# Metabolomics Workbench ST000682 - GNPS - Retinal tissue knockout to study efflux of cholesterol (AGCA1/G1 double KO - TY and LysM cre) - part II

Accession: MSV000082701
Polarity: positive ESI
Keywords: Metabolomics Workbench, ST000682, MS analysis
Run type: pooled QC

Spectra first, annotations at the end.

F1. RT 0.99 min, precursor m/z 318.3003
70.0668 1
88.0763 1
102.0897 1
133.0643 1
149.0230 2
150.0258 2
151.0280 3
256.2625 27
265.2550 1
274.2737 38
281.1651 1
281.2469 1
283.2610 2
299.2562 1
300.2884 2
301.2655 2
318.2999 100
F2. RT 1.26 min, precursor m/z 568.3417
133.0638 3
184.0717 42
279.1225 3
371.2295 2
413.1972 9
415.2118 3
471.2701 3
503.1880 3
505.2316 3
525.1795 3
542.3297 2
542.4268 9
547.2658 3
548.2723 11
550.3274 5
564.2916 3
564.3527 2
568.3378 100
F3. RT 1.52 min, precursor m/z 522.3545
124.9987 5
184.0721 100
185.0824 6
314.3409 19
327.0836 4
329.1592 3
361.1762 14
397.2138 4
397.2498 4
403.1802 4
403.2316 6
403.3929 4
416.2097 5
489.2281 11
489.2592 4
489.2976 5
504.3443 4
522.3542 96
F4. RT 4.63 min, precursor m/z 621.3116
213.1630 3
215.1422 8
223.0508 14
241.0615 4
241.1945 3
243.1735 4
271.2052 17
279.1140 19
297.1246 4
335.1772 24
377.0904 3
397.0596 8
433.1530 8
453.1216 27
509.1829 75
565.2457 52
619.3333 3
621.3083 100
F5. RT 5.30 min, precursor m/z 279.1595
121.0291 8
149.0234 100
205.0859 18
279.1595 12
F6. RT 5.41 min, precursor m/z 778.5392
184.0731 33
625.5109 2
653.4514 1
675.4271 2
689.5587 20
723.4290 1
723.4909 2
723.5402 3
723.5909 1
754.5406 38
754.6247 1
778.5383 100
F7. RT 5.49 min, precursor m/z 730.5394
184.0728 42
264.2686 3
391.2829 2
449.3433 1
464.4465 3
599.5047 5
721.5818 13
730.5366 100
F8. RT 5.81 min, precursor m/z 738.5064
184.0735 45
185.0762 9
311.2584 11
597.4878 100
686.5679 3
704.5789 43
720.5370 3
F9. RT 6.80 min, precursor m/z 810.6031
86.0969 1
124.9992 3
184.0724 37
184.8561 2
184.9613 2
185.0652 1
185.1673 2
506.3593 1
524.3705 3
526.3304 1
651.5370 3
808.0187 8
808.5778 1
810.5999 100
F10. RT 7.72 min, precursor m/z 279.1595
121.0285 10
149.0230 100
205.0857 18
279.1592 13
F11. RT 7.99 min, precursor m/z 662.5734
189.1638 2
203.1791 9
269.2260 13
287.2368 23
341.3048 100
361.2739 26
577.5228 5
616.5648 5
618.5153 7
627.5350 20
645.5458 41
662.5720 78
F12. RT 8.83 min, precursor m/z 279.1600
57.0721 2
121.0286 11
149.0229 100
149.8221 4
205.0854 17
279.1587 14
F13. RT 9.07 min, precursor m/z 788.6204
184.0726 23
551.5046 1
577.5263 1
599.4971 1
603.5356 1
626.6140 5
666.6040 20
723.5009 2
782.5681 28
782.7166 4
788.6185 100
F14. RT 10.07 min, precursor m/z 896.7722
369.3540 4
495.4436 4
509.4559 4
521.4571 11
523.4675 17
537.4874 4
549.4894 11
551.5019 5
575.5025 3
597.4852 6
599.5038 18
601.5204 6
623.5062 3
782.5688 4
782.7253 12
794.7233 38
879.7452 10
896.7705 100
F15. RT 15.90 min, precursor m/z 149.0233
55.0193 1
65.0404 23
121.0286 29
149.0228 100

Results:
F1 (318.3003): Ion formula C18H40NO3+; adduct and structure open. (p = 1.00).
Peak assignments: m/z 318.2999 C18H40NO3+ (precursor); m/z 300.2884 C18H38NO2+; m/z 274.2737 C16H36NO2+; m/z 256.2625 C16H34NO+
F2 (568.3417): Level 3: LPC 22:6 | C30H50NO7P | [M+H]+.
Peak assignments: m/z 568.3378 C30H51NO7P+ (precursor); m/z 550.3274 C30H49NO6P+; m/z 413.1972 C20H32NO6P+•; m/z 184.0717 C9H12O4+•; m/z 133.0638 C9H9O+
F3 (522.3545): Ion formula C26H53NO7P+; adduct and structure open. Class: Glycerophospholipids. (p = 0.99).
Peak assignments: m/z 522.3542 C26H53NO7P+ (precursor); m/z 504.3443 C26H51NO6P+; m/z 314.3409 C20H44NO+; m/z 184.0721 C5H15NO4P+; m/z 124.9987 C2H6O4P+
F4 (621.3116): Likely formula C33H50O7P2 ([M+H]+, ion C33H51O7P2+). Class: Benzene and substituted derivatives.
Peak assignments: m/z 621.3083 C33H51O7P2+ (precursor); m/z 565.2457 C29H43O7P2+; m/z 509.1829 C25H35O7P2+; m/z 453.1216 C21H27O7P2+; m/z 433.1530 C19H31O7P2+; m/z 397.0596 C17H19O7P2+; m/z 297.1246 C15H22O4P+; m/z 279.1140 C15H20O3P+; m/z 271.2052 C19H27O+; m/z 243.1735 C17H23O+; m/z 241.1945 C18H25+; m/z 241.0615 C11H14O4P+; m/z 215.1422 C15H19O+; m/z 213.1630 C16H21+
Chance of each structure for C33H50O7P2 [M+H]+: CC(C)(C)c1ccc(OP2OCC3(CO2)COP(=O)(Oc2ccc(C(C)(C)C)cc2C(C)(C)C)OC3)c(C(C)(C)C)c1: 30%; CC(C)(C)c1ccc(OP2(=O)OCC3(CO2)COP(=O)(c2ccc(C(C)(C)C)cc2C(C)(C)C)OC3)c(C(C)(C)C)c1 (in silico): 4%; something else: 66%
F5 (279.1595): Likely formula C16H22O4 ([M+H]+, ion C16H23O4+). Class: Benzene and substituted derivatives.
Peak assignments: m/z 279.1595 C16H23O4+ (precursor); m/z 205.0859 C12H13O3+; m/z 149.0234 C8H5O3+; m/z 121.0291 C7H5O2+
Chance of each structure for C16H22O4 [M+H]+: Octyl hydrogen phthalate, CCCCCCCCOC(=O)c1ccccc1C(=O)O: 49%; Dibutyl phthalate, CCCCOC(=O)c1ccccc1C(=O)OCCCC: 10%; Diisobutyl phthalate, CC(C)COC(=O)c1ccccc1C(=O)OCC(C)C: 3%; something else: 38%
F6 (778.5392): PC 36:6, C44H76NO8P, [M+H]+; phosphatidylcholine by its class-specific fragments.
Peak assignments: m/z 778.5383 C44H77NO8P+ (precursor); m/z 723.4909 C41H72O8P+; m/z 184.0731 C5H15NO4P+
F7 (730.5394): Fragments are those of a phosphatidylcholine. Mass fits PC 32:2, C40H76NO8P, as [M+H]+. Only the total of carbons and double bonds is known.
Peak assignments: m/z 730.5366 C40H77NO8P+ (precursor); m/z 599.5047 C39H67O4+; m/z 464.4465 C30H58NO2+; m/z 391.2829 C24H39O4+; m/z 264.2686 C18H34N+; m/z 184.0728 C5H15NO4P+
F8 (738.5064): Ion formula C41H73NO8P+; adduct and structure open.
Peak assignments: m/z 597.4878 C39H65O4+; m/z 311.2584 C19H35O3+; m/z 184.0735 C5H15NO4P+
F9 (810.6031): Level 3: PC 38:4 | C46H84NO8P | [M+H]+.
Peak assignments: m/z 810.5999 C46H85NO8P+ (precursor); m/z 651.5370 C43H71O4+; m/z 524.3705 C26H55NO7P+; m/z 184.0724 C5H15NO4P+; m/z 124.9992 C2H6O4P+
F10 (279.1595): Likely formula C16H22O4 ([M+H]+, ion C16H23O4+). Class: Benzene and substituted derivatives.
Peak assignments: m/z 279.1592 C16H23O4+ (precursor); m/z 205.0857 C12H13O3+; m/z 149.0230 C8H5O3+; m/z 121.0285 C7H5O2+
Chance of each structure for C16H22O4 [M+H]+: Octyl hydrogen phthalate, CCCCCCCCOC(=O)c1ccccc1C(=O)O: 49%; Dibutyl phthalate, CCCCOC(=O)c1ccccc1C(=O)OCCCC: 10%; Diisobutyl phthalate, CC(C)COC(=O)c1ccccc1C(=O)OCC(C)C: 3%; something else: 38%
F11 (662.5734): Head-group and chain ions give diacylglycerol: DG 18:0_20:4, C41H72O5, [M+NH4]+. Chain lengths come from the fragments; sn-positions and double-bond positions are open.
Peak assignments: m/z 662.5720 C41H76NO5+ (precursor); m/z 645.5458 C41H73O5+; m/z 627.5350 C41H71O4+; m/z 616.5648 C40H74NO3+; m/z 361.2739 C23H37O3+; m/z 341.3048 C21H41O3+; m/z 287.2368 C20H31O+; m/z 269.2260 C20H29+; m/z 203.1791 C15H23+
F12 (279.1600): Likely formula C16H22O4 ([M+H]+, ion C16H23O4+). Class: Benzene and substituted derivatives. (p = 0.96).
Peak assignments: m/z 279.1587 C16H23O4+ (precursor); m/z 205.0854 C12H13O3+; m/z 149.0229 C8H5O3+; m/z 121.0286 C7H5O2+
Chance of each structure for C16H22O4 [M+H]+: Octyl hydrogen phthalate, CCCCCCCCOC(=O)c1ccccc1C(=O)O: 49%; Dibutyl phthalate, CCCCOC(=O)c1ccccc1C(=O)OCCCC: 11%; something else: 40%
F13 (788.6204): Fragments are those of a phosphatidylcholine. Mass fits PC 36:1, C44H86NO8P, as [M+H]+.
Peak assignments: m/z 788.6185 C44H87NO8P+ (precursor); m/z 666.6040 C41H80NO5+; m/z 603.5356 C39H71O4+; m/z 184.0726 C5H15NO4P+
F14 (896.7722): Ion formula C57H102NO6+; adduct and structure open. (p = 0.93).
Peak assignments: m/z 896.7705 C57H102NO6+ (precursor); m/z 879.7452 C57H99O6+; m/z 794.7233 C49H96NO6+; m/z 782.7253 C48H96NO6+; m/z 623.5062 C41H67O4+; m/z 601.5204 C39H69O4+; m/z 599.5038 C39H67O4+; m/z 597.4852 C39H65O4+; m/z 575.5025 C37H67O4+; m/z 551.5019 C35H67O4+; m/z 549.4894 C35H65O4+; m/z 537.4874 C34H65O4+; m/z 521.4571 C33H61O4+; m/z 509.4559 C32H61O4+
F15 (149.0233): Ion formula C8H5O3+; adduct and structure open. (p = 1.00).
Peak assignments: m/z 149.0228 C8H5O3+ (precursor); m/z 121.0286 C7H5O2+
